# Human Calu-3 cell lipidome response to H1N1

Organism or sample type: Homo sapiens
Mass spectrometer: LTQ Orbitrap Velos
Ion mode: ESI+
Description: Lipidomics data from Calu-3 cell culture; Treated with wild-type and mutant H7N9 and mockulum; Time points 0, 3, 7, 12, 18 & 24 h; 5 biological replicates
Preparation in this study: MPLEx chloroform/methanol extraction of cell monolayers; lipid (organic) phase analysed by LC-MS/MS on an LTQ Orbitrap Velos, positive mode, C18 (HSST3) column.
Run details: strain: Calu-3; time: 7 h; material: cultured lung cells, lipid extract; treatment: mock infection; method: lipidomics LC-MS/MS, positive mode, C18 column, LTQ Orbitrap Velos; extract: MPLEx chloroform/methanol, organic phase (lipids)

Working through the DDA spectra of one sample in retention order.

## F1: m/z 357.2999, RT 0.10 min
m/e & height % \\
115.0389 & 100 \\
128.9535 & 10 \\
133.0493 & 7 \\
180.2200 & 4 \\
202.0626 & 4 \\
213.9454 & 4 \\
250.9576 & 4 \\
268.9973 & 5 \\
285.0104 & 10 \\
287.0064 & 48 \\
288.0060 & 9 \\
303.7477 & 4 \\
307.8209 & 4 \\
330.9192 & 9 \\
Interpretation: Ion C21H41O4+, likely [M+H]+ of C21H40O4; structure open. Likely class: Fatty Acyls.
Assigned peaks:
115.0389 C5H7O3+
133.0493 C5H9O4+

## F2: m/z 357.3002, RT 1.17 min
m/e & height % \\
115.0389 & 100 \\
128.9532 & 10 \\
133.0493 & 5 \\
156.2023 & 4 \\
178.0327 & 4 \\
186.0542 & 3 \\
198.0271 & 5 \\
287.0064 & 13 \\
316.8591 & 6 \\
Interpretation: Ion C21H41O4+, likely [M+H]+ of C21H40O4; structure open. Likely class: Fatty Acyls.
Assigned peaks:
115.0389 C5H7O3+
133.0493 C5H9O4+

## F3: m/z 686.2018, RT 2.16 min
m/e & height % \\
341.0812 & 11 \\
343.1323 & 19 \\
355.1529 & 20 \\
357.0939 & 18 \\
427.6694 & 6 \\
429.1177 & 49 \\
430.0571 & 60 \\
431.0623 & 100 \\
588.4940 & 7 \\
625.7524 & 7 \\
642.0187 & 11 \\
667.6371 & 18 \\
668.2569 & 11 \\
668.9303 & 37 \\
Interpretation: Unassigned.

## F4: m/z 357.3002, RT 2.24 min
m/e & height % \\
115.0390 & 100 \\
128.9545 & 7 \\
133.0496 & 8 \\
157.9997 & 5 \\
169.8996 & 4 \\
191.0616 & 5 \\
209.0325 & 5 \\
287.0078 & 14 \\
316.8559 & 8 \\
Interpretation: Ion C21H41O4+, likely [M+H]+ of C21H40O4; structure open. Likely class: Fatty Acyls.
Assigned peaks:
115.0390 C5H7O3+
133.0496 C5H9O4+

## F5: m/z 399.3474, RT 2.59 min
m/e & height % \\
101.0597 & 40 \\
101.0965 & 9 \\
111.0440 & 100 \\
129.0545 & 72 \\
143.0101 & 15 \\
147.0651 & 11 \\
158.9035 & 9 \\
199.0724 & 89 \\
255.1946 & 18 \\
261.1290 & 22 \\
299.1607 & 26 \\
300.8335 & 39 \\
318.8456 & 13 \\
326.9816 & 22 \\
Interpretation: Ion C24H47O4+, likely [M+H]+ of C24H46O4; structure open.
Assigned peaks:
101.0597 C5H9O2+
101.0965 C6H13O+
111.0440 C6H7O2+
129.0545 C6H9O3+
147.0651 C6H11O4+
255.1946 C15H27O3+ (C9H20O lost)
Chance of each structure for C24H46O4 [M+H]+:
bis(7-methyloctyl) hexanedioate, CC(C)CCCCCCOC(=O)CCCCC(=O)OCCCCCCC(C)C: 13%
bis(3,5,5-trimethylhexyl) hexanedioate, CC(CCOC(=O)CCCCC(=O)OCCC(C)CC(C)(C)C)CC(C)(C)C: 5%
dinonyl hexanedioate, CCCCCCCCCOC(=O)CCCCC(=O)OCCCCCCCCC: 4%
none of these: 78%

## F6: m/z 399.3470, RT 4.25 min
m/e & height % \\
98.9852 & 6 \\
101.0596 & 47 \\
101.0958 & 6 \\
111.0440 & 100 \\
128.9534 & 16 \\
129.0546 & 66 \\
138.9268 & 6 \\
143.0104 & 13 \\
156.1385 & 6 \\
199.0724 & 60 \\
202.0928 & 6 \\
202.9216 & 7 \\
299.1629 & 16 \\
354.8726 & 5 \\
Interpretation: Ion C24H47O4+, likely [M+H]+ of C24H46O4; structure open. Likely class: Fatty Acyls.
Assigned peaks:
101.0596 C5H9O2+
101.0958 C6H13O+
111.0440 C6H7O2+
129.0546 C6H9O3+
Chance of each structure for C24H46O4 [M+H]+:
bis(7-methyloctyl) hexanedioate, CC(C)CCCCCCOC(=O)CCCCC(=O)OCCCCCCC(C)C: 13%
bis(3,5,5-trimethylhexyl) hexanedioate, CC(CCOC(=O)CCCCC(=O)OCCC(C)CC(C)(C)C)CC(C)(C)C: 5%
dinonyl hexanedioate, CCCCCCCCCOC(=O)CCCCC(=O)OCCCCCCCCC: 4%
none of these: 78%

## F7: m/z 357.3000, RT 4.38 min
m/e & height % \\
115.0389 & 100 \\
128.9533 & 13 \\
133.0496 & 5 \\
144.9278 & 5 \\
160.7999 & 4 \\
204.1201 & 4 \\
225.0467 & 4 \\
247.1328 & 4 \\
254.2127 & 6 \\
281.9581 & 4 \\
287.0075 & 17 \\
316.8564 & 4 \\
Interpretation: Ion C21H41O4+, likely [M+H]+ of C21H40O4; structure open.
Assigned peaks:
115.0389 C5H7O3+
133.0496 C5H9O4+

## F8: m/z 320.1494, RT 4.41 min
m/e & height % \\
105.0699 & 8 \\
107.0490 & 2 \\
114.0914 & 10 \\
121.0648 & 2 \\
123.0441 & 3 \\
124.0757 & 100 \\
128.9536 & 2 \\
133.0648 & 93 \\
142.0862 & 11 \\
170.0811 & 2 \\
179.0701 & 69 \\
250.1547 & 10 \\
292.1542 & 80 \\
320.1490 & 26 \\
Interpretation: Composition C17H22NO5+; not identified further.
Assigned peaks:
105.0699 C8H9+
114.0914 C6H12NO+
124.0757 C7H10NO+ (C10H12O4 lost)
133.0648 C9H9O+ (C8H13NO4 lost)
142.0862 C7H12NO2+ (C10H10O3 lost)
179.0701 C10H11O3+ (C7H11NO2 lost)
292.1542 C16H22NO4+ (CO lost)
320.1490 C17H22NO5+ precursor

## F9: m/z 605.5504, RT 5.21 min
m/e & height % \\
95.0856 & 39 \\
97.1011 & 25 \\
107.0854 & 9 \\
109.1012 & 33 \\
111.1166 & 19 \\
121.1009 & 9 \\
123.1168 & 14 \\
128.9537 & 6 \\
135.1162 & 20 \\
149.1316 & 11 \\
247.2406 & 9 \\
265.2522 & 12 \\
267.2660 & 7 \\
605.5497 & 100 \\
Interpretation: Ion C39H73O4+, likely [M+H-H2O]+ of C39H74O5; structure open. Likely class: Glycerolipids.
Assigned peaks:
95.0856 C7H11+
97.1011 C7H13+
107.0854 C8H11+
109.1012 C8H13+
111.1166 C8H15+
121.1009 C9H13+
123.1168 C9H15+
135.1162 C10H15+
149.1316 C11H17+
247.2406 C18H31+
265.2522 C18H33O+
605.5497 C39H73O4+ precursor

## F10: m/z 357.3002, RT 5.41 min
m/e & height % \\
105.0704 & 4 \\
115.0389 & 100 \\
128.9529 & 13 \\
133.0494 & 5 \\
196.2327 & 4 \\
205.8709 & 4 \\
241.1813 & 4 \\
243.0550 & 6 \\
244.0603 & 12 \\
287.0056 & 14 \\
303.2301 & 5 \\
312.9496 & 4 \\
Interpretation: Ion C21H41O4+, likely [M+H]+ of C21H40O4; structure open. Likely class: Fatty Acyls.
Assigned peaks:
105.0704 C8H9+
115.0389 C5H7O3+
133.0494 C5H9O4+

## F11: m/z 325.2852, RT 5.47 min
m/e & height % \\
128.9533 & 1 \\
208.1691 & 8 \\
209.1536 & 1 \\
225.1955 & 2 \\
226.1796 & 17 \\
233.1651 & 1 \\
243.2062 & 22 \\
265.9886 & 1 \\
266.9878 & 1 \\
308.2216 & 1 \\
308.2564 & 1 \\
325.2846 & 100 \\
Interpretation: Composition C19H37N2O2+; not identified further.
Assigned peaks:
208.1691 C13H22NO+ (C6H15NO lost)
209.1536 C13H21O2+ (C6H16N2 lost)
225.1955 C13H25N2O+ (C6H12O lost)
226.1796 C13H24NO2+ (C6H13N lost)
243.2062 C13H27N2O2+ (C6H10 lost)
325.2846 C19H37N2O2+ precursor

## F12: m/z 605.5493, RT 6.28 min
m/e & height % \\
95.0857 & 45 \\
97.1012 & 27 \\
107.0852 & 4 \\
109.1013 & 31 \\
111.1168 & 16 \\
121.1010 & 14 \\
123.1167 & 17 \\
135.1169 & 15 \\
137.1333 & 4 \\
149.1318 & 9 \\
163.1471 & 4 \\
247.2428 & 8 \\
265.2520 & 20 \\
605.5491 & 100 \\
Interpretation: Ion C39H73O4+, likely [M+H-H2O]+ of C39H74O5; structure open. Likely class: Glycerolipids.
Assigned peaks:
95.0857 C7H11+
97.1012 C7H13+
107.0852 C8H11+
109.1013 C8H13+
111.1168 C8H15+
121.1010 C9H13+
123.1167 C9H15+
135.1169 C10H15+
137.1333 C10H17+
149.1318 C11H17+
163.1471 C12H19+
247.2428 C18H31+
265.2520 C18H33O+
605.5491 C39H73O4+ precursor

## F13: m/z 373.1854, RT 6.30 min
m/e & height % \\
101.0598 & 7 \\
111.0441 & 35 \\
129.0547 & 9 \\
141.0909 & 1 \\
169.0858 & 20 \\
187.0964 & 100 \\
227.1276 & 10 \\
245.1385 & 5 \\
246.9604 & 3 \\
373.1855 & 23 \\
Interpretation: Composition C18H29O8+; not identified further.
Assigned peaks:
101.0598 C5H9O2+
111.0441 C6H7O2+
129.0547 C6H9O3+
169.0858 C9H13O3+
187.0964 C9H15O4+ (C9H14O4 lost)
227.1276 C12H19O4+ (C6H10O4 lost)
245.1385 C12H21O5+ (C6H8O3 lost)
373.1855 C18H29O8+ precursor

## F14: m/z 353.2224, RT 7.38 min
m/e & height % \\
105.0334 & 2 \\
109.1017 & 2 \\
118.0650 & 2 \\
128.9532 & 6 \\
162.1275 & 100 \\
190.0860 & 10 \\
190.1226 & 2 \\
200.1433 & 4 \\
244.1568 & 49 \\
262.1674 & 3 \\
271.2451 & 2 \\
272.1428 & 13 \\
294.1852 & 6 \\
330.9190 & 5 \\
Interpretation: Composition C22H29N2O2+; not identified further.
Assigned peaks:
162.1275 C11H16N+ (C11H13NO2 lost)
190.0860 C11H12NO2+ (C11H17N lost)
200.1433 C14H18N+ (C8H11NO2 lost)
244.1568 C15H20N2O+•
272.1428 C20H18N+ (C2H11NO2 lost)
294.1852 C20H24NO+ (C2H5NO lost)

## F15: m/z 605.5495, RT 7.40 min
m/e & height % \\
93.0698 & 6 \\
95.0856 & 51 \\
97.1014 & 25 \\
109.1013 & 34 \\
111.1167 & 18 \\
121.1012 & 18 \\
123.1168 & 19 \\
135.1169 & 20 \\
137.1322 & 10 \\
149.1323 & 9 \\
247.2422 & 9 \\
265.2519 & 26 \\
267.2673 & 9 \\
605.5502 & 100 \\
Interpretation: Ion C39H73O4+, likely [M+H-H2O]+ of C39H74O5; structure open. Likely class: Glycerolipids.
Assigned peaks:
93.0698 C7H9+
95.0856 C7H11+
97.1014 C7H13+
109.1013 C8H13+
111.1167 C8H15+
121.1012 C9H13+
123.1168 C9H15+
135.1169 C10H15+
137.1322 C10H17+
149.1323 C11H17+
247.2422 C18H31+
265.2519 C18H33O+
267.2673 C18H35O+
605.5502 C39H73O4+ precursor

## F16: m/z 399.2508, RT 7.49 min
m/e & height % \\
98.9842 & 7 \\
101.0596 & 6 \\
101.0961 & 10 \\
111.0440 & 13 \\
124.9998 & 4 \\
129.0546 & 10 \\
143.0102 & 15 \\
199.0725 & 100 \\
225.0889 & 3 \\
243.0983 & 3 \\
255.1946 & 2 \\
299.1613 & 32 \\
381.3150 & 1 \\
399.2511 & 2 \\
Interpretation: Level 3: C18H39O7P | [M+H]+ | Tri(butoxyethyl)phosphate or isomer | CCCCOCCOP(=O)(OCCOCCCC)OCCOCCCC.
Assigned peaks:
98.9842 H4O4P+
101.0961 C6H13O+
124.9998 C2H6O4P+
143.0102 C2H8O5P+
199.0725 C6H16O5P+
225.0889 C8H18O5P+ (C10H22O2 lost)
243.0983 C8H20O6P+ (C10H20O lost)
299.1613 C12H28O6P+ (C6H12O lost)
399.2511 C18H40O7P+ precursor

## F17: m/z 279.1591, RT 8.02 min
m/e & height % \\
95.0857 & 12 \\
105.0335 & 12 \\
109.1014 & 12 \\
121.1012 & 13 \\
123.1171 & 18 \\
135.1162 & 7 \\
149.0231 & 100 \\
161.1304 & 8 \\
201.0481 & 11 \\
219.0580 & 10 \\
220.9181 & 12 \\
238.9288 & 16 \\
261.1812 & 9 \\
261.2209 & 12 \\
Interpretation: Ion C16H23O4+, likely [M+H]+ of C16H22O4; structure open. Likely class: Benzene and substituted derivatives.
Assigned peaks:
95.0857 C7H11+ (C9H12O4 lost)
105.0335 C7H5O+ (C9H18O3 lost)
109.1014 C8H13+ (C8H10O4 lost)
121.1012 C9H13+ (C7H10O4 lost)
123.1171 C9H15+ (C7H8O4 lost)
135.1162 C10H15+ (C6H8O4 lost)
149.0231 C8H5O3+ (C8H18O lost)
Chance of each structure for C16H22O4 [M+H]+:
Dibutyl phthalate, CCCCOC(=O)c1ccccc1C(=O)OCCCC: 9%
Octyl hydrogen phthalate, CCCCCCCCOC(=O)c1ccccc1C(=O)O: 4%
none of these: 87%

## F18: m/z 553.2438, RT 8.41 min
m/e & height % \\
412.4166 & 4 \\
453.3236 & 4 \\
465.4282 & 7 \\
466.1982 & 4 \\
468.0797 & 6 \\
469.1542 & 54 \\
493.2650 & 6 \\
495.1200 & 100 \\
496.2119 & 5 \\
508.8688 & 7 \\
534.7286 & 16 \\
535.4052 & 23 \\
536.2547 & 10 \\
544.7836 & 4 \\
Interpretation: Unassigned.

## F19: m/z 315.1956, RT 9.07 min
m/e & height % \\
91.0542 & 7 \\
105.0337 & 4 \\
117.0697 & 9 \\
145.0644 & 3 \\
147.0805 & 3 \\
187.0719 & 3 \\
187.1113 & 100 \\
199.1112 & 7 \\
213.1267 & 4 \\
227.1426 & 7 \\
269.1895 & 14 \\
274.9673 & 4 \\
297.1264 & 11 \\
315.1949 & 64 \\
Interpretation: Formula C20H26O3, ion [M+H]+. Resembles 1,4a-dimethyl-9-oxo-7-propan-2-yl-3,4,10,10a-tetrahydro-2H-phenanthrene-1-carboxylic acid (C1C(=O)c2cc(C(C)C)ccc2C2(C)CCCC(C)(C(=O)O)C12) but not peak for peak; possibly an isomer. (Lipids and lipid-like molecules > Prenol lipids).
Assigned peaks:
145.0644 C10H9O+ (C10H18O2 lost)
147.0805 C10H11O+ (C10H16O2 lost)
187.1113 C13H15O+ (C7H12O2 lost)
199.1112 C14H15O+ (C6H12O2 lost)
213.1267 C15H17O+ (C5H10O2 lost)
227.1426 C16H19O+ (C4H8O2 lost)
269.1895 C19H25O+ (CH2O2 lost)
315.1949 C20H27O3+ precursor

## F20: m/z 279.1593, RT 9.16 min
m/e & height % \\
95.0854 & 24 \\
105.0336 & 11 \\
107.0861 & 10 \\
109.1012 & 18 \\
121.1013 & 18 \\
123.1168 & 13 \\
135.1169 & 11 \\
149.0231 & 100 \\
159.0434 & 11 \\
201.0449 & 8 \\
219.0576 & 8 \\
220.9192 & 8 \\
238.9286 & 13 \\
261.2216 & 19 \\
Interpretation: Ion C16H23O4+, likely [M+H]+ of C16H22O4; structure open. Likely class: Benzene and substituted derivatives.
Assigned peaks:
95.0854 C7H11+ (C9H12O4 lost)
105.0336 C7H5O+ (C9H18O3 lost)
107.0861 C8H11+ (C8H12O4 lost)
109.1012 C8H13+ (C8H10O4 lost)
121.1013 C9H13+ (C7H10O4 lost)
123.1168 C9H15+ (C7H8O4 lost)
135.1169 C10H15+ (C6H8O4 lost)
149.0231 C8H5O3+ (C8H18O lost)
Chance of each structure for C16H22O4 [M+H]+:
Dibutyl phthalate, CCCCOC(=O)c1ccccc1C(=O)OCCCC: 30%
Diisobutyl phthalate, CC(C)COC(=O)c1ccccc1C(=O)OCC(C)C: 5%
Octyl hydrogen phthalate, CCCCCCCCOC(=O)c1ccccc1C(=O)O: 3%
none of these: 62%

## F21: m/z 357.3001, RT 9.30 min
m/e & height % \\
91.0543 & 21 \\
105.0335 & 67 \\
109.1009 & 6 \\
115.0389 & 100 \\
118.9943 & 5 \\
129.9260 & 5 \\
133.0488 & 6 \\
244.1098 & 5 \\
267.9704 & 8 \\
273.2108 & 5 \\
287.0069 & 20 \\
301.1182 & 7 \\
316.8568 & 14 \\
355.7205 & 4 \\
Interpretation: Ion C21H41O4+, likely [M+H]+ of C21H40O4; structure open. Likely class: Fatty Acyls.
Assigned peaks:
91.0543 C7H7+
105.0335 C7H5O+
109.1009 C8H13+
115.0389 C5H7O3+
133.0488 C5H9O4+

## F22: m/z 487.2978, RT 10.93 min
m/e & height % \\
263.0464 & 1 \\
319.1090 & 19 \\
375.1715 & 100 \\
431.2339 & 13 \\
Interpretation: Ion C29H44O4P+, likely [M+H]+ of C29H43O4P; structure open. Likely class: Organic phosphoric acids and derivatives.
Assigned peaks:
319.1090 C17H20O4P+ (C12H24 lost)
375.1715 C21H28O4P+ (C8H16 lost)
431.2339 C25H36O4P+ (C4H8 lost)
Chance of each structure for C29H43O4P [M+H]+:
CC(C)(C)c1cc2c(c(C(C)(C)C)c1)OP(=O)(O)Oc1c(cc(C(C)(C)C)cc1C(C)(C)C)C2: 48%
CC(C)(C)c1ccc2c(C(C)(C)C)c1Cc1c(C(C)(C)C)ccc(c1C(C)(C)C)OP(=O)(O)O2: 4%
COP1(=O)Oc2c(cc(C(C)(C)C)cc2C(C)(C)C)-c2cc(C(C)(C)C)cc(C(C)(C)C)c2O1: 4%
CC(C)(C)c1cc2c(c(C(C)(C)C)c1)Cc1c(cc(C(C)(C)C)cc1C(C)(C)C)OP(=O)(O)O2: 4%
none of these: 40%

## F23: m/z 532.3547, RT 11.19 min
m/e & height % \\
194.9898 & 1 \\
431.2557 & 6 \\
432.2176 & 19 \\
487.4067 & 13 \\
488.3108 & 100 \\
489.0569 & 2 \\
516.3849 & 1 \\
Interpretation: Not annotated.

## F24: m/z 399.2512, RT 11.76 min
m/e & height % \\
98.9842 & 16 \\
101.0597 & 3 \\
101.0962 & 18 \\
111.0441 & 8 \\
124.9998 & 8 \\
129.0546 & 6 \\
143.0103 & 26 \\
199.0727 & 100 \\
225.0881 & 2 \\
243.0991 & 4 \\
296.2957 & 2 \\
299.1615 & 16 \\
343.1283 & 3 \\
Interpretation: [M+H]+ of C18H39O7P. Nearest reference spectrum Tri(butoxyethyl)phosphate, CCCCOCCOP(=O)(OCCOCCCC)OCCOCCCC; the fit is partial, so an isomer is as likely. (Organic acids and derivatives / Organic phosphoric acids and derivatives).
Assigned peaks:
124.9998 C2H6O4P+
143.0103 C2H8O5P+
199.0727 C6H16O5P+
225.0881 C8H18O5P+ (C10H22O2 lost)
243.0991 C8H20O6P+ (C10H20O lost)
299.1615 C12H28O6P+ (C6H12O lost)

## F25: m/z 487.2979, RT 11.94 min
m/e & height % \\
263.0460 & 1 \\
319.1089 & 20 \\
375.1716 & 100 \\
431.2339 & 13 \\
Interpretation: Ion C29H44O4P+, likely [M+H]+ of C29H43O4P; structure open. Likely class: Organic phosphoric acids and derivatives.
Assigned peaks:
319.1089 C17H20O4P+ (C12H24 lost)
375.1716 C21H28O4P+ (C8H16 lost)
431.2339 C25H36O4P+ (C4H8 lost)
Chance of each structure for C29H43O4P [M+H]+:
CC(C)(C)c1cc2c(c(C(C)(C)C)c1)OP(=O)(O)Oc1c(cc(C(C)(C)C)cc1C(C)(C)C)C2: 48%
CC(C)(C)c1ccc2c(C(C)(C)C)c1Cc1c(C(C)(C)C)ccc(c1C(C)(C)C)OP(=O)(O)O2: 4%
COP1(=O)Oc2c(cc(C(C)(C)C)cc2C(C)(C)C)-c2cc(C(C)(C)C)cc(C(C)(C)C)c2O1: 4%
CC(C)(C)c1cc2c(c(C(C)(C)C)c1)Cc1c(cc(C(C)(C)C)cc1C(C)(C)C)OP(=O)(O)O2: 4%
none of these: 40%

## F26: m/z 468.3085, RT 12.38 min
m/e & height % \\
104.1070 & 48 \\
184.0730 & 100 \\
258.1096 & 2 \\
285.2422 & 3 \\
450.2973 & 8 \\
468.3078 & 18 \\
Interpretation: lysophosphatidylcholine; LPC 14:0; C22H46NO7P; [M+H]+.
Assigned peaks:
104.1070 C5H14NO+
184.0730 C5H15NO4P+
450.2973 C22H45NO6P+ (H2O lost)
468.3078 C22H47NO7P+ precursor

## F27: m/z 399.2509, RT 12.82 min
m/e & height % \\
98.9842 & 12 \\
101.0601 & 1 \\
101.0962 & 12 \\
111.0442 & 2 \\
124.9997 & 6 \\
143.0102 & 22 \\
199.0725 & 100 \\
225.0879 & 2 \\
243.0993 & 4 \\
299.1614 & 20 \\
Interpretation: Level 2: Tri(butoxyethyl)phosphate | C18H39O7P | [M+H]+ | C(CCC)OCCOP(=O)(OCCOCCCC)OCCOCCCC.
Assigned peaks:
124.9997 C2H6O4P+
143.0102 C2H8O5P+
199.0725 C6H16O5P+
225.0879 C8H18O5P+ (C10H22O2 lost)
243.0993 C8H20O6P+ (C10H20O lost)
299.1614 C12H28O6P+ from *OP(=O)(OCCOCCCC)OCCOCCCC

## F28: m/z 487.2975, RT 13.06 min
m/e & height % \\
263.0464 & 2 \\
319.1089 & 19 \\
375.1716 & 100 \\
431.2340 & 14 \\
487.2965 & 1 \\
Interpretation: Ion C29H44O4P+, likely [M+H]+ of C29H43O4P; structure open. Likely class: Organic phosphoric acids and derivatives.
Assigned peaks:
319.1089 C17H20O4P+ (C12H24 lost)
375.1716 C21H28O4P+ (C8H16 lost)
431.2340 C25H36O4P+ (C4H8 lost)
487.2965 C29H44O4P+ precursor
Chance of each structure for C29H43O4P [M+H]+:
CC(C)(C)c1cc2c(c(C(C)(C)C)c1)OP(=O)(O)Oc1c(cc(C(C)(C)C)cc1C(C)(C)C)C2: 48%
CC(C)(C)c1ccc2c(C(C)(C)C)c1Cc1c(C(C)(C)C)ccc(c1C(C)(C)C)OP(=O)(O)O2: 4%
COP1(=O)Oc2c(cc(C(C)(C)C)cc2C(C)(C)C)-c2cc(C(C)(C)C)cc(C(C)(C)C)c2O1: 4%
CC(C)(C)c1cc2c(c(C(C)(C)C)c1)Cc1c(cc(C(C)(C)C)cc1C(C)(C)C)OP(=O)(O)O2: 4%
none of these: 40%

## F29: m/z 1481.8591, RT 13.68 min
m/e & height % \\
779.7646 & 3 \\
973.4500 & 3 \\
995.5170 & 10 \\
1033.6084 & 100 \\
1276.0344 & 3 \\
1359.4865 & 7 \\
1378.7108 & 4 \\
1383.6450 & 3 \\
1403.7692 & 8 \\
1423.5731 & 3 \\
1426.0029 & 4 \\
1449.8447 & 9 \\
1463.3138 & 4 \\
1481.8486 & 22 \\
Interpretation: No annotation.

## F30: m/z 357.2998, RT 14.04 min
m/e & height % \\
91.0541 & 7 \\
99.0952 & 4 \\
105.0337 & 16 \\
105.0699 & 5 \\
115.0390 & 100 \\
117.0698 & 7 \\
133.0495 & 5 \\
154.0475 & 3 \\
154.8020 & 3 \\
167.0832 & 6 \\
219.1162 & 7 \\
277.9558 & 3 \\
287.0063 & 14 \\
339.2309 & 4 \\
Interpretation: Ion C21H41O4+, likely [M+H]+ of C21H40O4; structure open.
Assigned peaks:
91.0541 C7H7+
105.0337 C7H5O+
105.0699 C8H9+
115.0390 C5H7O3+
117.0698 C9H9+
133.0495 C5H9O4+

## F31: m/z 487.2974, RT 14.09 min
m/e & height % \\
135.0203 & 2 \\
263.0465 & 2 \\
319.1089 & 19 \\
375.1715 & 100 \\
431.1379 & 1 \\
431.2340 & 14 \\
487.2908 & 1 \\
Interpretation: Ion C29H44O4P+, likely [M+H]+ of C29H43O4P; structure open. Likely class: Organic phosphoric acids and derivatives.
Assigned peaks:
319.1089 C17H20O4P+ (C12H24 lost)
375.1715 C21H28O4P+ (C8H16 lost)
431.2340 C25H36O4P+ (C4H8 lost)
Chance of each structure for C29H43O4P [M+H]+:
CC(C)(C)c1cc2c(c(C(C)(C)C)c1)OP(=O)(O)Oc1c(cc(C(C)(C)C)cc1C(C)(C)C)C2: 48%
CC(C)(C)c1ccc2c(C(C)(C)C)c1Cc1c(C(C)(C)C)ccc(c1C(C)(C)C)OP(=O)(O)O2: 4%
COP1(=O)Oc2c(cc(C(C)(C)C)cc2C(C)(C)C)-c2cc(C(C)(C)C)cc(C(C)(C)C)c2O1: 4%
CC(C)(C)c1cc2c(c(C(C)(C)C)c1)Cc1c(cc(C(C)(C)C)cc1C(C)(C)C)OP(=O)(O)O2: 4%
none of these: 40%

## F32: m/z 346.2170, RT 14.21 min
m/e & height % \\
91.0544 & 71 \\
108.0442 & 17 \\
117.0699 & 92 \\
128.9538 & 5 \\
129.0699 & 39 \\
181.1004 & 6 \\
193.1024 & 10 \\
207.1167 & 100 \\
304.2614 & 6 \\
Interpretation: Best ion formula, uncertain: C24H28NO+.
Assigned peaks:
91.0544 C7H7+
108.0442 C6H6NO+
117.0699 C9H9+
129.0699 C10H9+
181.1004 C14H13+ (C10H15NO lost)
207.1167 C16H15+ (C8H13NO lost)

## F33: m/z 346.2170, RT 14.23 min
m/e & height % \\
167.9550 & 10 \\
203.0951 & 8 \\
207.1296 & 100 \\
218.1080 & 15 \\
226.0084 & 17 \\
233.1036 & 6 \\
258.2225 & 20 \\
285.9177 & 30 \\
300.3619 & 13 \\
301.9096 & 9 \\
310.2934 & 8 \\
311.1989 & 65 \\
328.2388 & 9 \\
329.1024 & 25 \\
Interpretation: No confident match or formula.
